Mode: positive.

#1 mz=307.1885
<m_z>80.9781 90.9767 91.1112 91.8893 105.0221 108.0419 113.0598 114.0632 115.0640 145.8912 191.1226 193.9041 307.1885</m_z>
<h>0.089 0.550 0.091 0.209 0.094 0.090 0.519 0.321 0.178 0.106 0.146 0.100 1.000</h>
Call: No confident match or formula. Elutes at 256 s.

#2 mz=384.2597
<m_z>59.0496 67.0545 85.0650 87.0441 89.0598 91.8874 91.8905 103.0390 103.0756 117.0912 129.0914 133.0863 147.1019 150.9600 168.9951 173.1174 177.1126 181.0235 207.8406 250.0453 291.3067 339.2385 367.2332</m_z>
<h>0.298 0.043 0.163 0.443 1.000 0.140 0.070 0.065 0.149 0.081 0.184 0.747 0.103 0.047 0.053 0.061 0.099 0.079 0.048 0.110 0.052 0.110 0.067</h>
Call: Likely formula C17H34O8 ([M+NH4]+, ion C17H38NO8+). Elutes at 175 s.
Fragment ions: 59.0496 C3H7O+; 67.0545 C5H7+; 85.0650 C5H9O+; 87.0441 C4H7O2+; 89.0598 C4H9O2+; 103.0390 C4H7O3+; 103.0756 C5H11O2+; 117.0912 C6H13O2+; 129.0914 C7H13O2+; 133.0863 C6H13O3+; 147.1019 C7H15O3+; 173.1174 C9H17O3+; 177.1126 C8H17O4+; 339.2385 C16H35O7+ loss of CH3NO; 367.2332 C17H35O8+ loss of NH3
Possible structures for C17H34O8 [M+NH4]+ (probability): C=CCOCCOCCOCCOCCOCCOCCOCCO, p=25%; 1,4,7,10,13,16,19,22-octaoxacyclopentacosane, C1COCCOCCOCCOCCOCCOCCOCCOC1, p=5%; none of these, p=70%

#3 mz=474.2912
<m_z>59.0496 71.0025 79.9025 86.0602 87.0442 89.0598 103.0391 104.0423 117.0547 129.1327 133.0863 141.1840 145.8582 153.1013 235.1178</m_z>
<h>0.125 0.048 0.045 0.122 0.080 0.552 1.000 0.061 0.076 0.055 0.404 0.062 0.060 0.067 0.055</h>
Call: Likely formula C20H40O11 ([M+NH4]+, ion C20H44NO11+). Elutes at 171 s.
Fragment ions: 59.0496 C3H7O+; 87.0442 C4H7O2+; 89.0598 C4H9O2+; 103.0391 C4H7O3+; 117.0547 C5H9O3+; 133.0863 C6H13O3+; 235.1178 C10H19O6+
Possible structures for C20H40O11 [M+NH4]+ (probability): COCCOCCOCCOCCOCCOCCOCCOCCOCC(=O)OC, p=16%; CCOC(=O)COCCOCCOCCOCCOCCOCCOCCOCCO (in silico), p=6%; COC(=O)CCOCCOCCOCCOCCOCCOCCOCCOCCO, p=3%; none of these, p=75%

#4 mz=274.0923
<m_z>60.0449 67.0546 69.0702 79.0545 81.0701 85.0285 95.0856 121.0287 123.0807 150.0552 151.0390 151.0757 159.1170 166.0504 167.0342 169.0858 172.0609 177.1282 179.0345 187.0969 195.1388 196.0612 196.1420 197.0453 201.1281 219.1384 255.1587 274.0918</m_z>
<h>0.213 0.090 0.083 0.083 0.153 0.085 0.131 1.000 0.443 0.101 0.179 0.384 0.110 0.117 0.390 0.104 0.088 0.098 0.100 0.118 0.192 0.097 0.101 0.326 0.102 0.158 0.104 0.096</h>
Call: Ion formula C11H16NO7+; adduct and structure open. Elutes at 223 s.
Fragment ions: 60.0449 C2H6NO+; 67.0546 C5H7+; 69.0702 C5H9+; 79.0545 C6H7+ loss of C5H9NO7; 81.0701 C6H9+ loss of C5H7NO7; 85.0285 C4H5O2+ loss of C7H11NO5; 95.0856 C7H11+ loss of C4H5NO7; 121.0287 C7H5O2+ loss of C4H11NO5; 123.0807 C8H11O+ loss of C3H5NO6; 150.0552 C8H8NO2+ loss of C3H8O5; 151.0390 C8H7O3+ loss of C3H9NO4; 151.0757 C9H11O2+ loss of C2H5NO5; 166.0504 C8H8NO3+ loss of C3H8O4; 167.0342 C8H7O4+ loss of C3H9NO3; 169.0858 C9H13O3+ loss of C2H3NO4; 172.0609 C7H10NO4+ loss of C4H6O3; 179.0345 C9H7O4+ loss of C2H9NO3; 187.0969 C9H15O4+ loss of C2HNO3; 196.0612 C9H10NO4+ loss of C2H6O3; 197.0453 C9H9O5+ loss of C2H7NO2; 274.0918 precursor
Possible structures (probability): N-acetylneuraminate, CC(=O)NC1C(O)CC(O)(C(=O)O)OC1C(O)C(O)CO as [M+H-2H2O]+, p=30%; 5-N-Acetyl-2-deoxy-2,3-didehydro-neuraminic acid, CC(=O)NC1C(O)C=C(C(=O)O)OC1C(O)C(O)CO as [M+H-H2O]+, p=29%; Aceneuramic acid, CC(=O)NC(C(O)CC(=O)C(=O)O)C(O)C(O)C(O)CO as [M+H-2H2O]+, p=4%; none of these, p=37%

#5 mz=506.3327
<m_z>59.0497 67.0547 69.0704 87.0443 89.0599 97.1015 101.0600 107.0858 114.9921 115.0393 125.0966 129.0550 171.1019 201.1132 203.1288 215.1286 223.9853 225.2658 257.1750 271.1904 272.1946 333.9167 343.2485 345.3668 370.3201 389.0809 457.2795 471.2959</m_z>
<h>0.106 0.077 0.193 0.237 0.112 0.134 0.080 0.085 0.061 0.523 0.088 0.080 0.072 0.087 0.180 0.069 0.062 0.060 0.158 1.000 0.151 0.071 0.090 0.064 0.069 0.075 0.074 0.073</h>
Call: Likely formula C25H44O9 ([M+NH4]+, ion C25H48NO9+). Elutes at 326 s.
Fragment ions: 59.0497 C3H7O+; 67.0547 C5H7+; 69.0704 C5H9+; 87.0443 C4H7O2+; 89.0599 C4H9O2+; 97.1015 C7H13+; 101.0600 C5H9O2+; 107.0858 C8H11+; 115.0393 C5H7O3+; 125.0966 C8H13O+; 129.0550 C6H9O3+; 171.1019 C9H15O3+; 201.1132 C10H17O4+; 203.1288 C10H19O4+; 215.1286 C11H19O4+; 257.1750 C14H25O4+; 271.1904 C15H27O4+; 343.2485 C19H35O5+ loss of C6H13NO4; 457.2795 C24H41O8+ loss of CH7NO; 471.2959 C25H43O8+ loss of H2O + NH3

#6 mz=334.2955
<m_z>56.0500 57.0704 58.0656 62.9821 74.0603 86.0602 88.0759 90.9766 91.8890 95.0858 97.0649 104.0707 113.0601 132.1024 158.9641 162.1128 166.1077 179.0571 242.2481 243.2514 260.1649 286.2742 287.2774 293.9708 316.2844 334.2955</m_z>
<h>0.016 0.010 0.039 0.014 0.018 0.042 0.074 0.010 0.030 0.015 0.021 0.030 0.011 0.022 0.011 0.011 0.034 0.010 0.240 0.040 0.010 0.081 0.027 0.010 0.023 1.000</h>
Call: Ion formula C18H40NO4+; adduct and structure open. Class: Organonitrogen compounds. Elutes at 263 s.
Fragment ions: 56.0500 C3H6N+; 57.0704 C4H9+; 58.0656 C3H8N+; 74.0603 C3H8NO+; 86.0602 C4H8NO+; 88.0759 C4H10NO+; 95.0858 C7H11+; 97.0649 C6H9O+; 104.0707 C4H10NO2+; 113.0601 C6H9O2+; 132.1024 C6H14NO2+; 162.1128 C7H16NO3+ loss of C11H24O; 166.1077 C6H16NO4+ loss of C12H24; 242.2481 C15H32NO+ loss of C3H8O3; 286.2742 C17H36NO2+ loss of CH4O2; 316.2844 C18H38NO3+ loss of H2O; 334.2955 precursor

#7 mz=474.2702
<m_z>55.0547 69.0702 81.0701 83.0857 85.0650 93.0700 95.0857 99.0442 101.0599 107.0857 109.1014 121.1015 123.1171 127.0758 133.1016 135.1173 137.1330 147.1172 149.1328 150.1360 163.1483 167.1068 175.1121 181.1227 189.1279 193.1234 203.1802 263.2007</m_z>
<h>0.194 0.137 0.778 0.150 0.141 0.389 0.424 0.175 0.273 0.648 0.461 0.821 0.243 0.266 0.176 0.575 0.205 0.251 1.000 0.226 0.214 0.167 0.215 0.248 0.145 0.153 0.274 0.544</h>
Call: Likely formula C23H36O9 ([M+NH4]+, ion C23H40NO9+). Elutes at 241 s.
Fragment ions: 55.0547 C4H7+; 69.0702 C5H9+; 81.0701 C6H9+; 83.0857 C6H11+; 85.0650 C5H9O+; 93.0700 C7H9+; 95.0857 C7H11+; 99.0442 C5H7O2+; 101.0599 C5H9O2+; 107.0857 C8H11+; 109.1014 C8H13+; 121.1015 C9H13+; 123.1171 C9H15+; 127.0758 C7H11O2+; 133.1016 C10H13+; 135.1173 C10H15+; 137.1330 C10H17+; 147.1172 C11H15+; 149.1328 C11H17+; 163.1483 C12H19+; 167.1068 C10H15O2+; 175.1121 C12H15O+; 181.1227 C11H17O2+; 189.1279 C13H17O+; 193.1234 C12H17O2+; 203.1802 C15H23+; 263.2007 C17H27O2+

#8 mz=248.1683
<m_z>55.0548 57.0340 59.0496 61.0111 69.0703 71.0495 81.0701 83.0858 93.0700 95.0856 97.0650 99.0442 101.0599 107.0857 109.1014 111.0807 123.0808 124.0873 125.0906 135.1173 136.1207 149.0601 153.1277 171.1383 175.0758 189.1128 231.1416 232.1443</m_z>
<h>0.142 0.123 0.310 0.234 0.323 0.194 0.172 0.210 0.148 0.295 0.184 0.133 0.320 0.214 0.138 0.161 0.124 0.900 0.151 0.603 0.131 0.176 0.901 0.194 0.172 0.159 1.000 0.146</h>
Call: Ion formula C12H26NO2S+; adduct and structure open. Elutes at 220 s.
Fragment ions: 55.0548 C4H7+ loss of C8H19NO2S; 57.0340 C3H5O+ loss of C9H21NOS; 59.0496 C3H7O+ loss of C9H19NOS; 61.0111 C2H5S+ loss of C10H21NO2; 69.0703 C5H9+ loss of C7H17NO2S; 71.0495 C4H7O+ loss of C8H19NOS; 81.0701 C6H9+ loss of C6H17NO2S; 83.0858 C6H11+ loss of C6H15NO2S; 93.0700 C7H9+ loss of C5H17NO2S; 95.0856 C7H11+ loss of C5H15NO2S; 97.0650 C6H9O+ loss of C6H17NOS; 99.0442 C5H7O2+ loss of C7H19NS; 101.0599 C5H9O2+ loss of C7H17NS; 107.0857 C8H11+ loss of C4H15NO2S; 109.1014 C8H13+ loss of C4H13NO2S; 111.0807 C7H11O+ loss of C5H15NOS; 123.0808 C8H11O+ loss of C4H15NOS; 135.1173 C10H15+ loss of C2H11NO2S; 153.1277 C10H17O+ loss of C2H9NOS; 171.1383 C10H19O2+ loss of C2H7NS; 231.1416 C12H23O2S+ loss of NH3

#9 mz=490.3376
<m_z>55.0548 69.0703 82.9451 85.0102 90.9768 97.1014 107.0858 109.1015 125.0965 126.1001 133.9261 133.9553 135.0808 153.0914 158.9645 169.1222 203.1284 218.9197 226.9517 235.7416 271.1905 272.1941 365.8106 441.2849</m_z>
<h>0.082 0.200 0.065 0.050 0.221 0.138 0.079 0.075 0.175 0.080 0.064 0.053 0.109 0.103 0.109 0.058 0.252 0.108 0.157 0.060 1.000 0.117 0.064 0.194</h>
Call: Likely formula C25H44O8 ([M+NH4]+, ion C25H48NO8+). Class: Fatty Acyls. Elutes at 375 s.
Fragment ions: 55.0548 C4H7+; 69.0703 C5H9+; 97.1014 C7H13+; 107.0858 C8H11+; 109.1015 C8H13+; 125.0965 C8H13O+; 135.0808 C9H11O+; 153.0914 C9H13O2+; 169.1222 C10H17O2+; 203.1284 C10H19O4+; 271.1905 C15H27O4+; 441.2849 C24H41O7+ loss of CH7NO
Possible structures for C25H44O8 [M+NH4]+ (probability): COC(=O)CCCCCCCC(=O)OCC(C)(C)COC(=O)CCCCCCCC(=O)OC (in silico), p=17%; none of these, p=83%

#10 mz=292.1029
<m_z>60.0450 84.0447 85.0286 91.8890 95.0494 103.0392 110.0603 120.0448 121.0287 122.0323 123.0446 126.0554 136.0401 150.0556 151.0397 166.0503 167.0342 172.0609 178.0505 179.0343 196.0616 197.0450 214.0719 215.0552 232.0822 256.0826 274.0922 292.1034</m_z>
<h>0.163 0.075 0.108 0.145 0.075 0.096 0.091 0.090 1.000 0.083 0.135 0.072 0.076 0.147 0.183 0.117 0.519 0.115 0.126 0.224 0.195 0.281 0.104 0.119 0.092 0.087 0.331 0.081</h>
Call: Ion formula C11H18NO8+; adduct and structure open. Class: Organooxygen compounds. Elutes at 223 s.
Fragment ions: 60.0450 C2H6NO+; 84.0447 C4H6NO+; 85.0286 C4H5O2+; 95.0494 C6H7O+ loss of C5H11NO7; 103.0392 C4H7O3+ loss of C7H11NO5; 110.0603 C6H8NO+ loss of C5H10O7; 120.0448 C7H6NO+ loss of C4H12O7; 121.0287 C7H5O2+ loss of C4H13NO6; 123.0446 C7H7O2+ loss of C4H11NO6; 126.0554 C6H8NO2+ loss of C5H10O6; 136.0401 C7H6NO2+ loss of C4H12O6; 150.0556 C8H8NO2+ loss of C3H10O6; 151.0397 C8H7O3+ loss of C3H11NO5; 166.0503 C8H8NO3+ loss of C3H10O5; 167.0342 C8H7O4+ loss of C3H11NO4; 172.0609 C7H10NO4+ loss of C4H8O4; 178.0505 C9H8NO3+ loss of C2H10O5; 179.0343 C9H7O4+ loss of C2H11NO4; 196.0616 C9H10NO4+ loss of C2H8O4; 197.0450 C9H9O5+ loss of C2H9NO3; 214.0719 C9H12NO5+ loss of C2H6O3; 215.0552 C9H11O6+ loss of C2H7NO2; 232.0822 C9H14NO6+ loss of C2H4O2; 256.0826 C11H14NO6+ loss of 2 H2O; 274.0922 C11H16NO7+ loss of H2O; 292.1034 precursor

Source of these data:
Organism: Homo sapiens
Instrument: Q Exactive
Study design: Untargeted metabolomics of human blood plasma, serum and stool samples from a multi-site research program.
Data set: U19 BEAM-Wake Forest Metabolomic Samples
